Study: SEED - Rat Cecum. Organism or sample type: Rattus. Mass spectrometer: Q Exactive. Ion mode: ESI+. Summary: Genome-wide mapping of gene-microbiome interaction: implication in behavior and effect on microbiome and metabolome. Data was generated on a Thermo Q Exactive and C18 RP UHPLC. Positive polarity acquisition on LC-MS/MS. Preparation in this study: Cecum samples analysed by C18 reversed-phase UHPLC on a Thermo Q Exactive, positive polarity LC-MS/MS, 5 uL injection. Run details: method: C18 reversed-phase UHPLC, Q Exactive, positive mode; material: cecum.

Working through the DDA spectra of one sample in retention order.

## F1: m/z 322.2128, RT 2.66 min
MAJOR (20-100%): 84.0808 [C5H10N+],176.0704 [C10H10NO2+]
MODERATE (5-20%): 102.0910 [C5H12NO+],185.1647 [C10H21N2O+],222.1027,277.1547 [C15H21N2O3+ (C2H7N lost)],322.2116 [C17H28N3O3+ (precursor)]
MINOR (0-5%): 56.0500,132.0809,156.8390
Result: C17H28N3O3+ fits the precursor and fragments; [M+H]+ of C17H27N3O3. Structure not assigned.

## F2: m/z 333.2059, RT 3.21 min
MAJOR (20-100%): 147.1167 [C11H15+],193.1225 [C12H17O2+],333.2059 [C20H29O4+ (precursor)]
MODERATE (5-20%): 105.0698 [C8H9+],269.1905 [C19H25O+ (CH2O2 + H2O lost)],315.1950 [C20H27O3+ (H2O lost)]
MINOR (0-5%): 82.8681,119.1517,169.9230,204.1448
Result: The ion is C20H29O4+. Estimated probability 1.00.

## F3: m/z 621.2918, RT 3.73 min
MAJOR (20-100%): 140.0707 [C7H10NO2+],148.0757 [C9H10NO+],164.0703 [C9H10NO2+],166.0861 [C9H12NO2+],287.1393 [C16H19N2O3+],297.1231 [C17H17N2O3+],311.1379 [C18H19N2O3+],313.1544 [C18H21N2O3+],337.1172 [C19H17N2O4+],339.1335 [C19H19N2O4+],436.2227 [C25H30N3O4+],452.2171 [C25H30N3O5+],462.2035
MODERATE (5-20%): 271.1434 [C16H19N2O2+],279.1154,309.1210,312.1437,314.1575,338.1235,447.0059,478.2005 [C31H28NO4+],581.2459,603.2783,611.0312
Result: Likely formula C33H40N4O8 ([M+H]+, ion C33H41N4O8+). Class: Tetrapyrroles and derivatives. Estimated probability 0.96.

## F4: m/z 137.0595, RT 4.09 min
MAJOR (20-100%): 81.0701 [C6H9+ (C2O2 lost)],95.0856,137.0596 [C8H9O2+ (precursor)]
MODERATE (5-20%): 67.0546 [C5H7+ (C3H2O2 lost)],83.9447,108.0454,109.0647 [C7H9O+ (CO lost)],109.1015
Result: The ion is C8H9O2+. Estimated probability 1.00.
Ranked candidates for C8H8O2 [M+H]+: Phenylacetic acid, O=C(O)Cc1ccccc1 13%; 4-oxatricyclo[4.2.1.03,7]non-1(8)-en-5-one, O=C1OC2CC3=CC2C1C3 3%; something else 84%
